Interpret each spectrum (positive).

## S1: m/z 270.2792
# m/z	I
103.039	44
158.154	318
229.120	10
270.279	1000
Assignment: The ion is C17H36NO+. Confidence 1.00. RT = 6.5 min.
Peaks: m/z 158.154 C9H20NO+; m/z 270.279 C17H36NO+ precursor
Candidates for C17H35NO [M+H]+, with the chance of each: 0.21 N-octylnonanamide, CCCCCCCCNC(=O)CCCCCCCC; 0.79 none of these

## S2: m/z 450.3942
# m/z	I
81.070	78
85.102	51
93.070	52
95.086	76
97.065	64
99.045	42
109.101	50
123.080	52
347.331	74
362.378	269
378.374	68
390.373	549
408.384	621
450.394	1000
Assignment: Best formula C28H51NO3 as [M+H]+; not identified further. RT = 6.1 min.
Peaks: m/z 81.070 C6H9+; m/z 85.102 C6H13+; m/z 93.070 C7H9+; m/z 95.086 C7H11+; m/z 97.065 C6H9O+; m/z 99.045 C5H7O2+; m/z 109.101 C8H13+; m/z 123.080 C8H11O+; m/z 347.331 C24H43O+; m/z 362.378 C25H48N+ loss of C3H4O3; m/z 378.374 C25H48NO+ loss of C3H4O2; m/z 390.373 C26H48NO+ loss of C2H4O2; m/z 408.384 C26H50NO2+ loss of C2H2O; m/z 450.394 C28H52NO3+ precursor

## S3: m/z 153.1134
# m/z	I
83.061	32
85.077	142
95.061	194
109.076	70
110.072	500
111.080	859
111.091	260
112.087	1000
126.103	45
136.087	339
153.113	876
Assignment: The ion is C7H13N4+. Confidence 1.00. RT = 6.6 min.
Peaks: m/z 85.077 C4H9N2+ loss of C3H4N2; m/z 95.061 C5H7N2+ loss of C2H6N2; m/z 109.076 C6H9N2+ loss of CH4N2; m/z 110.072 C5H8N3+ loss of C2H5N; m/z 111.091 C6H11N2+ loss of CH2N2; m/z 112.087 C5H10N3+ loss of C2H3N; m/z 126.103 C6H12N3+ loss of HCN; m/z 136.087 C7H10N3+ loss of NH3; m/z 153.113 C7H13N4+ precursor

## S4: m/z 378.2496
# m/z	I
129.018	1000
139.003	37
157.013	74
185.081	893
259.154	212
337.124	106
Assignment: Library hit: Tributyl citrate; C18H32O7; [M+NH4]+; O=C(CC(O)(CC(=O)OCCCC)C(=O)OCCCC)OCCCC. Belongs to Carboxylic acids and derivatives. RT = 6.0 min.
Peaks: m/z 129.018 C5H5O4+; m/z 157.013 C6H5O5+; m/z 185.081 C9H13O4+; m/z 259.154 C13H23O5+

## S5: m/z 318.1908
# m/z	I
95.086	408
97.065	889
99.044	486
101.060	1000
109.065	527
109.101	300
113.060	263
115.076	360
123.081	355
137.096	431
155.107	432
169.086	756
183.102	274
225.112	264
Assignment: The ion is C15H28NO6+. Confidence 0.94. RT = 6.7 min.
Peaks: m/z 95.086 C7H11+; m/z 97.065 C6H9O+; m/z 99.044 C5H7O2+; m/z 101.060 C5H9O2+; m/z 109.065 C7H9O+; m/z 109.101 C8H13+; m/z 113.060 C6H9O2+; m/z 115.076 C6H11O2+; m/z 123.081 C8H11O+; m/z 137.096 C9H13O+; m/z 155.107 C9H15O2+; m/z 169.086 C9H13O3+; m/z 183.102 C10H15O3+; m/z 225.112 C12H17O4+ loss of C3H11NO2

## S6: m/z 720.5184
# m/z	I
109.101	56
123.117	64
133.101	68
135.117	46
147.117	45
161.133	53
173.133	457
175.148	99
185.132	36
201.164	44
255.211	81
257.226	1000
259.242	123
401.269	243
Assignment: Likely formula C45H66O6 ([M+NH4]+, ion C45H70NO6+). Class: Prenol lipids. Confidence 0.93. RT = 6.6 min.
Peaks: m/z 109.101 C8H13+; m/z 123.117 C9H15+; m/z 133.101 C10H13+; m/z 135.117 C10H15+; m/z 147.117 C11H15+; m/z 161.133 C12H17+; m/z 173.133 C13H17+; m/z 175.148 C13H19+; m/z 201.164 C15H21+; m/z 255.211 C19H27+; m/z 257.226 C19H29+; m/z 259.242 C19H31+; m/z 401.269 C25H37O4+

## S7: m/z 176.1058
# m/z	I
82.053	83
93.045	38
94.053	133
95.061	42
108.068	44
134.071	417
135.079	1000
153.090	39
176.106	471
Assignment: No confident match or formula. RT = 6.6 min

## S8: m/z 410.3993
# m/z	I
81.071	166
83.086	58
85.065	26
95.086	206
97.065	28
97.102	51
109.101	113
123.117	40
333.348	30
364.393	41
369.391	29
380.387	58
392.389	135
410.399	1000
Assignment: Likely formula C26H51NO2 ([M+H]+, ion C26H52NO2+). Confidence 0.73. RT = 6.9 min.
Peaks: m/z 81.071 C6H9+; m/z 83.086 C6H11+; m/z 85.065 C5H9O+; m/z 95.086 C7H11+; m/z 97.065 C6H9O+; m/z 97.102 C7H13+; m/z 109.101 C8H13+; m/z 123.117 C9H15+; m/z 392.389 C26H50NO+ loss of H2O; m/z 410.399 C26H52NO2+ precursor

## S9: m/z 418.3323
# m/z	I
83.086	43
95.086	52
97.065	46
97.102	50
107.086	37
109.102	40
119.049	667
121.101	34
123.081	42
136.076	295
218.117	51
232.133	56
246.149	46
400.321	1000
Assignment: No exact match. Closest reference: 3-hydroxyoctadecanoyl phenethylamine, CCCCCCCCCCCCCCCC(O)CC(=O)NCCc1ccccc1 ([M+H]+ 404.3523), shifted by +13.9793 (+O -H2). Likely C26H43NO3, observed as [M+H]+. The formula is firmer than the structure. RT = 6.1 min.
Peaks: m/z 83.086 C6H11+; m/z 95.086 C7H11+; m/z 97.065 C6H9O+; m/z 97.102 C7H13+; m/z 109.102 C8H13+; m/z 119.049 C8H7O+; m/z 121.101 C9H13+; m/z 123.081 C8H11O+; m/z 136.076 C8H10NO+; m/z 218.117 C13H16NO2+; m/z 232.133 C14H18NO2+; m/z 246.149 C15H20NO2+; m/z 400.321 C26H42NO2+ loss of H2O

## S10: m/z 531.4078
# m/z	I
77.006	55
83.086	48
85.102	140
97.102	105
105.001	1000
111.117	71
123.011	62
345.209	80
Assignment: Likely formula C30H58O5S ([M+H]+, ion C30H59O5S+). Class: Carboxylic acids and derivatives. Confidence 0.97. RT = 6.4 min.
Peaks: m/z 77.006 C2H5OS+; m/z 83.086 C6H11+; m/z 85.102 C6H13+; m/z 97.102 C7H13+; m/z 105.001 C3H5O2S+; m/z 111.117 C8H15+; m/z 123.011 C3H7O3S+; m/z 345.209 C18H33O4S+
Candidates for C30H58O5S [M+H]+, with the chance of each: 0.44 Didodecyl 3,3'-sulphinylbispropionate, CCCCCCCCCCCCOC(=O)CC[S+]([O-])CCC(=O)OCCCCCCCCCCCC; 0.04 CCCCCCCCCCCCOC(=O)CCSCCC(=O)OCCCCCCC(O)CCCCC; 0.03 CCCCCCCCCCCCOC(=O)CCSCC(O)C(=O)OCCCCCCCCCCCC; 0.03 CCCCCCCCCCCCOC(=O)CCSCCC(=O)OCCCCCCCCCCCCO (in silico); 0.46 none of these

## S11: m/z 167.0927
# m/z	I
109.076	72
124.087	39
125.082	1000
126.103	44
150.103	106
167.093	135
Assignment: Likely formula C7H10N4O ([M+H]+, ion C7H11N4O+). Class: Organonitrogen compounds. Confidence 0.91. RT = 6.2 min.
Peaks: m/z 109.076 C6H9N2+ loss of CH2N2O; m/z 125.082 C5H9N4+ loss of C2H2O; m/z 167.093 C7H11N4O+ precursor
Candidates for C7H10N4O [M+H]+, with the chance of each: 0.09 CC(=O)Nc1nc(C)nc(C)n1 (in silico); 0.05 CC(=O)Nc1nnc(C)c(C)n1 (in silico); 0.04 N-(4-amino-2-methylpyrimidin-5-yl)acetamide, CC(=O)Nc1cnc(C)nc1N; 0.82 none of these

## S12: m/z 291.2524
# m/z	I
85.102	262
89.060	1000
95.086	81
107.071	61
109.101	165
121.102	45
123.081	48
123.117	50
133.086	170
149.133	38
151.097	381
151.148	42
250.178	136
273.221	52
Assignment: Likely formula C16H34O4 ([M+H]+, ion C16H35O4+). Class: Organooxygen compounds. Confidence 0.94. RT = 6.0 min.
Peaks: m/z 85.102 C6H13+; m/z 95.086 C7H11+; m/z 107.071 C4H11O3+; m/z 109.101 C8H13+; m/z 121.102 C9H13+; m/z 123.081 C8H11O+; m/z 123.117 C9H15+; m/z 151.097 C6H15O4+; m/z 151.148 C11H19+
Candidates for C16H34O4 [M+H]+, with the chance of each: 0.30 2-[2-(2-decoxyethoxy)ethoxy]ethanol, CCCCCCCCCCOCCOCCOCCO; 0.16 2-[2-[2-(8-methylnonoxy)ethoxy]ethoxy]ethanol, CC(C)CCCCCCCOCCOCCOCCO; 0.06 2-[2-[2-(7-methylnonoxy)ethoxy]ethoxy]ethanol, CCC(C)CCCCCCOCCOCCOCCO; 0.06 2-[2-[2-(3-methylnonoxy)ethoxy]ethoxy]ethanol, CCCCCCC(C)CCOCCOCCOCCO; 0.42 none of these

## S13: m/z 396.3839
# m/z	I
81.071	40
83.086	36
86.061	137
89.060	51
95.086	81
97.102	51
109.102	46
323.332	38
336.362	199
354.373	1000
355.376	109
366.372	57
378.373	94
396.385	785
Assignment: Likely formula C25H49NO2 ([M+H]+, ion C25H50NO2+). Confidence 0.83. RT = 6.0 min.
Peaks: m/z 81.071 C6H9+; m/z 86.061 C4H8NO+; m/z 95.086 C7H11+; m/z 97.102 C7H13+; m/z 109.102 C8H13+; m/z 336.362 C23H46N+ loss of C2H4O2; m/z 354.373 C23H48NO+ loss of C2H2O; m/z 366.372 C24H48NO+ loss of CH2O; m/z 378.373 C25H48NO+ loss of H2O; m/z 396.385 C25H50NO2+ precursor

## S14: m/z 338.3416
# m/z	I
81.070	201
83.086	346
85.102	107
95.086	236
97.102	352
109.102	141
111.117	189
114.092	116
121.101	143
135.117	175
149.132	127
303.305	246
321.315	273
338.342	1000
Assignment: Likely formula C22H43NO ([M+H]+, ion C22H44NO+). Class: Fatty Acyls. Confidence 0.97. RT = 6.5 min.
Peaks: m/z 81.070 C6H9+; m/z 83.086 C6H11+; m/z 85.102 C6H13+; m/z 95.086 C7H11+; m/z 97.102 C7H13+; m/z 109.102 C8H13+; m/z 111.117 C8H15+; m/z 114.092 C6H12NO+; m/z 121.101 C9H13+; m/z 135.117 C10H15+; m/z 149.132 C11H17+; m/z 303.305 C22H39+ loss of H2O + NH3; m/z 321.315 C22H41O+ loss of NH3; m/z 338.342 C22H44NO+ precursor

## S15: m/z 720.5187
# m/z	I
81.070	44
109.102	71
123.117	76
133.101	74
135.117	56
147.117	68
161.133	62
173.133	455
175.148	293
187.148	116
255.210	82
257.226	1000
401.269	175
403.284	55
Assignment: Likely formula C45H66O6 ([M+NH4]+, ion C45H70NO6+). Class: Prenol lipids. Confidence 0.94. RT = 6.1 min.
Peaks: m/z 81.070 C6H9+; m/z 109.102 C8H13+; m/z 123.117 C9H15+; m/z 133.101 C10H13+; m/z 135.117 C10H15+; m/z 147.117 C11H15+; m/z 161.133 C12H17+; m/z 173.133 C13H17+; m/z 175.148 C13H19+; m/z 187.148 C14H19+; m/z 255.210 C19H27+; m/z 257.226 C19H29+; m/z 401.269 C25H37O4+; m/z 403.284 C25H39O4+

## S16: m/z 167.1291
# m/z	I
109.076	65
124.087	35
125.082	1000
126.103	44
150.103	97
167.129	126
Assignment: Likely formula C8H14N4 ([M+H]+, ion C8H15N4+). Confidence 0.89. RT = 6.5 min.
Peaks: m/z 109.076 C6H9N2+ loss of C2H6N2; m/z 125.082 C5H9N4+ loss of C3H6; m/z 126.103 C6H12N3+ loss of C2H3N; m/z 150.103 C8H12N3+ loss of NH3; m/z 167.129 C8H15N4+ precursor

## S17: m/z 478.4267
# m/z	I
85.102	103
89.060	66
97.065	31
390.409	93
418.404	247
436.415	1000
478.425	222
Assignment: Ion formula probably C30H56NO3+. Confidence 0.66. RT = 6.0 min.
Peaks: m/z 85.102 C6H13+; m/z 390.409 C27H52N+ loss of C3H4O3; m/z 418.404 C28H52NO+ loss of C2H4O2; m/z 436.415 C28H54NO2+ loss of C2H2O; m/z 478.425 C30H56NO3+ precursor

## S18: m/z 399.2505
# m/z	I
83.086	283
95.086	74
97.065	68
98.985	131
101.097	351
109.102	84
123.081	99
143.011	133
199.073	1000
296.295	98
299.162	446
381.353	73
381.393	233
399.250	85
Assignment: Formula C18H39O7P, ion [M+H]+. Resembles Tri(butoxyethyl)phosphate (CCCCOCCOP(=O)(OCCOCCCC)OCCOCCCC) but not peak for peak; possibly an isomer. Belongs to Organic phosphoric acids and derivatives. RT = 6.1 min.
Peaks: m/z 83.086 C6H11+; m/z 98.985 H4O4P+; m/z 101.097 C6H13O+; m/z 143.011 C2H8O5P+; m/z 199.073 C6H16O5P+; m/z 299.162 C12H28O6P+; m/z 399.250 C18H40O7P+ precursor

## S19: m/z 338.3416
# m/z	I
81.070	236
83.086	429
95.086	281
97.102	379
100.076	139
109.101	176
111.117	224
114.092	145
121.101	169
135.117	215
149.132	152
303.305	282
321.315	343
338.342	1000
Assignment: The ion is C22H44NO+. Class: Fatty Acyls. Confidence 1.00. RT = 6.8 min.
Peaks: m/z 81.070 C6H9+; m/z 83.086 C6H11+; m/z 95.086 C7H11+; m/z 97.102 C7H13+; m/z 100.076 C5H10NO+; m/z 109.101 C8H13+; m/z 111.117 C8H15+; m/z 114.092 C6H12NO+; m/z 121.101 C9H13+; m/z 135.117 C10H15+; m/z 149.132 C11H17+; m/z 303.305 C22H39+ loss of H2O + NH3; m/z 321.315 C22H41O+ loss of NH3; m/z 338.342 C22H44NO+ precursor

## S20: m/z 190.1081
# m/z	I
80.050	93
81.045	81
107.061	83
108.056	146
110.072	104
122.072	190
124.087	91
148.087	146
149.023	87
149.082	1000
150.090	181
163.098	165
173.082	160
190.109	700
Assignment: The ion is C9H12N5+. Confidence 0.99. RT = 6.6 min.
Peaks: m/z 80.050 C5H6N+; m/z 81.045 C4H5N2+; m/z 107.061 C6H7N2+ loss of C3H5N3; m/z 108.056 C5H6N3+ loss of C4H6N2; m/z 110.072 C5H8N3+ loss of C4H4N2; m/z 122.072 C6H8N3+ loss of C3H4N2; m/z 124.087 C6H10N3+ loss of C3H2N2; m/z 148.087 C8H10N3+ loss of CH2N2; m/z 149.082 C7H9N4+ loss of C2H3N; m/z 150.090 C7H10N4+•; m/z 163.098 C8H11N4+ loss of HCN; m/z 173.082 C9H9N4+ loss of NH3; m/z 190.109 C9H12N5+ precursor

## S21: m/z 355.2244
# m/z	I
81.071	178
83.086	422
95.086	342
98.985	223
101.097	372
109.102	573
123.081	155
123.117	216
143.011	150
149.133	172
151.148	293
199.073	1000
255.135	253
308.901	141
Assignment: Likely formula C16H35O6P ([M+H]+, ion C16H36O6P+). Class: Organic phosphoric acids and derivatives. Confidence 0.93. RT = 6.0 min.
Peaks: m/z 81.071 C6H9+; m/z 83.086 C6H11+; m/z 95.086 C7H11+; m/z 98.985 H4O4P+; m/z 101.097 C6H13O+; m/z 109.102 C8H13+; m/z 123.081 C8H11O+; m/z 123.117 C9H15+; m/z 143.011 C2H8O5P+; m/z 149.133 C11H17+; m/z 151.148 C11H19+; m/z 199.073 C6H16O5P+; m/z 255.135 C10H24O5P+
Candidates for C16H35O6P [M+H]+, with the chance of each: 0.22 CCCCOCCOP(=O)(OCCCC)OCCOCCCC (in silico); 0.78 none of these

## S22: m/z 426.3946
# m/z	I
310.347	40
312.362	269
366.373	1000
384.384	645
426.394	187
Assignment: Likely formula C26H51NO3 ([M+H]+, ion C26H52NO3+). Confidence 0.94. RT = 6.4 min.
Peaks: m/z 310.347 C21H44N+; m/z 312.362 C21H46N+; m/z 366.373 C24H48NO+ loss of C2H4O2; m/z 384.384 C24H50NO2+ loss of C2H2O; m/z 426.394 C26H52NO3+ precursor

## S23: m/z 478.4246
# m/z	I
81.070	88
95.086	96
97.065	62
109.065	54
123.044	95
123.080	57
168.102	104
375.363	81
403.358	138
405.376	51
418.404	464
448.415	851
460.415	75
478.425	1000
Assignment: Formula only (level 4): C30H55NO3, [M+H]+. RT = 6.9 min.
Peaks: m/z 81.070 C6H9+; m/z 95.086 C7H11+; m/z 97.065 C6H9O+; m/z 109.065 C7H9O+; m/z 123.044 C7H7O2+; m/z 123.080 C8H11O+; m/z 168.102 C9H14NO2+; m/z 375.363 C26H47O+; m/z 403.358 C27H47O2+ loss of C3H9NO; m/z 418.404 C28H52NO+ loss of C2H4O2; m/z 448.415 C29H54NO2+ loss of CH2O; m/z 460.415 C30H54NO2+ loss of H2O; m/z 478.425 C30H56NO3+ precursor

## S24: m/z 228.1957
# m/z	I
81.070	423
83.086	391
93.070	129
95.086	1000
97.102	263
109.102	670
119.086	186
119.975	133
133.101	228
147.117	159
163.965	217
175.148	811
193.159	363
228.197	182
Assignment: The ion is C13H26NO2+. Class: Fatty Acyls. Confidence 1.00. RT = 6.8 min.
Peaks: m/z 81.070 C6H9+; m/z 83.086 C6H11+; m/z 93.070 C7H9+; m/z 95.086 C7H11+; m/z 97.102 C7H13+; m/z 109.102 C8H13+; m/z 119.086 C9H11+; m/z 133.101 C10H13+ loss of C3H13NO2; m/z 147.117 C11H15+ loss of C2H11NO2; m/z 175.148 C13H19+ loss of 2 H2O + NH3; m/z 193.159 C13H21O+ loss of H2O + NH3; m/z 228.197 C13H26NO2+ precursor

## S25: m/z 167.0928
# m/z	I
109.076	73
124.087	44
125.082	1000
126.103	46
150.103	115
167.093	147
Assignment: Likely formula C7H10N4O ([M+H]+, ion C7H11N4O+). Class: Organonitrogen compounds. Confidence 0.94. RT = 6.6 min.
Peaks: m/z 109.076 C6H9N2+ loss of CH2N2O; m/z 124.087 C6H10N3+ loss of HNCO; m/z 125.082 C5H9N4+ loss of C2H2O; m/z 167.093 C7H11N4O+ precursor
Candidates for C7H10N4O [M+H]+, with the chance of each: 0.06 CC(=O)Nc1nc(C)nc(C)n1 (in silico); 0.05 CC(=O)Nc1nnc(C)c(C)n1 (in silico); 0.04 N-[6-(methylamino)pyrimidin-4-yl]acetamide, CNc1cc(NC(C)=O)ncn1; 0.85 none of these

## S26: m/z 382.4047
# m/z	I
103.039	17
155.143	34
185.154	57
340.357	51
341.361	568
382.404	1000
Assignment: Unknown. RT = 6.6 min

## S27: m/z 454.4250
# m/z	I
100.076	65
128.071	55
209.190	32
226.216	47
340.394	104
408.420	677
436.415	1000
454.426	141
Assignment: Likely formula C28H55NO3 ([M+H]+, ion C28H56NO3+). Class: Fatty Acyls. Confidence 0.99. RT = 6.9 min.
Peaks: m/z 100.076 C5H10NO+; m/z 128.071 C6H10NO2+; m/z 226.216 C14H28NO+; m/z 340.394 C23H50N+; m/z 408.420 C27H54NO+ loss of CH2O2; m/z 436.415 C28H54NO2+ loss of H2O; m/z 454.426 C28H56NO3+ precursor

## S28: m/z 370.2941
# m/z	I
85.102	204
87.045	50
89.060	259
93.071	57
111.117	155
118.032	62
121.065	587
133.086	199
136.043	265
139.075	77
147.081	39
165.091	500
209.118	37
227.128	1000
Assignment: Likely formula C21H36O4 ([M+NH4]+, ion C21H40NO4+). Class: Phenol ethers. Confidence 0.97. RT = 6.1 min.
Peaks: m/z 85.102 C6H13+; m/z 87.045 C4H7O2+; m/z 93.071 C7H9+; m/z 111.117 C8H15+; m/z 121.065 C8H9O+; m/z 139.075 C8H11O2+; m/z 165.091 C10H13O2+; m/z 227.128 C12H19O4+
Candidates for C21H36O4 [M+NH4]+, with the chance of each: 0.29 CCCCCCC(C)(C)c1ccc(OCCOCCOCCO)cc1; 0.71 none of these

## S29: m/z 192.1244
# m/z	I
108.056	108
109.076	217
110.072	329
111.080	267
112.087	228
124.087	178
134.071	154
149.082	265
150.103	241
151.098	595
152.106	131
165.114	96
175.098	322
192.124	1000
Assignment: The ion is C9H14N5+. Confidence 1.00. RT = 6.8 min.
Peaks: m/z 108.056 C5H6N3+ loss of C4H8N2; m/z 109.076 C6H9N2+ loss of C3H5N3; m/z 110.072 C5H8N3+ loss of C4H6N2; m/z 112.087 C5H10N3+ loss of C4H4N2; m/z 124.087 C6H10N3+ loss of C3H4N2; m/z 134.071 C7H8N3+ loss of C2H6N2; m/z 149.082 C7H9N4+ loss of C2H5N; m/z 150.103 C8H12N3+ loss of CH2N2; m/z 151.098 C7H11N4+ loss of C2H3N; m/z 152.106 C7H12N4+•; m/z 165.114 C8H13N4+ loss of HCN; m/z 175.098 C9H11N4+ loss of NH3; m/z 192.124 C9H14N5+ precursor

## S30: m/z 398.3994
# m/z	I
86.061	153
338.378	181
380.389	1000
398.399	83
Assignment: Likely formula C25H51NO2 ([M+H]+, ion C25H52NO2+). Confidence 0.78. RT = 6.6 min.
Peaks: m/z 86.061 C4H8NO+; m/z 338.378 C23H48N+ loss of C2H4O2; m/z 380.389 C25H50NO+ loss of H2O; m/z 398.399 C25H52NO2+ precursor
Candidates for C25H51NO2 [M+H]+, with the chance of each: 0.18 N-(3-hydroxypropyl)docosanamide, CCCCCCCCCCCCCCCCCCCCCC(=O)NCCCO; 0.08 N-(2-hydroxypropyl)docosanamide, CCCCCCCCCCCCCCCCCCCCCC(=O)NCC(C)O; 0.74 none of these

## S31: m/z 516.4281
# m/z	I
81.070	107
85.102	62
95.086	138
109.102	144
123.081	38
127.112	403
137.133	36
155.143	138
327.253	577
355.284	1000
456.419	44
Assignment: Likely formula C29H54O6 ([M+NH4]+, ion C29H58NO6+). Class: Glycerolipids. Confidence 0.94. RT = 6.3 min.
Peaks: m/z 81.070 C6H9+; m/z 85.102 C6H13+; m/z 95.086 C7H11+; m/z 109.102 C8H13+; m/z 127.112 C8H15O+; m/z 155.143 C10H19O+; m/z 327.253 C19H35O4+; m/z 355.284 C21H39O4+

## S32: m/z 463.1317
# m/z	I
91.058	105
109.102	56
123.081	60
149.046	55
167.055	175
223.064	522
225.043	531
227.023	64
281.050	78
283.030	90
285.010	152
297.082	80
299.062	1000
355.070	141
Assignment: The ion is C23H22F3N2O3S+. Confidence 0.97. RT = 6.2 min.
Peaks: m/z 91.058 C4H11S+; m/z 109.102 C8H13+; m/z 297.082 C20H10FN2+; m/z 299.062 C16H13NO3S+•; m/z 355.070 C19H10F3N2O2+

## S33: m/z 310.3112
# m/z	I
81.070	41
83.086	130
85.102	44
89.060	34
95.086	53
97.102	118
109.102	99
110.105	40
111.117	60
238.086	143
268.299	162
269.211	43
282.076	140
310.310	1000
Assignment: The ion is C20H40NO+. Confidence 0.97. RT = 6.0 min.
Peaks: m/z 81.070 C6H9+; m/z 83.086 C6H11+; m/z 85.102 C6H13+; m/z 95.086 C7H11+; m/z 97.102 C7H13+; m/z 109.102 C8H13+; m/z 111.117 C8H15+; m/z 268.299 C18H38N+ loss of C2H2O; m/z 310.310 C20H40NO+ precursor

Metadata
Mass spectrometer: Q Exactive
Preparation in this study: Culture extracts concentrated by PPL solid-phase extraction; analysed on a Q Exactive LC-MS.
Run type: pooled QC
Study: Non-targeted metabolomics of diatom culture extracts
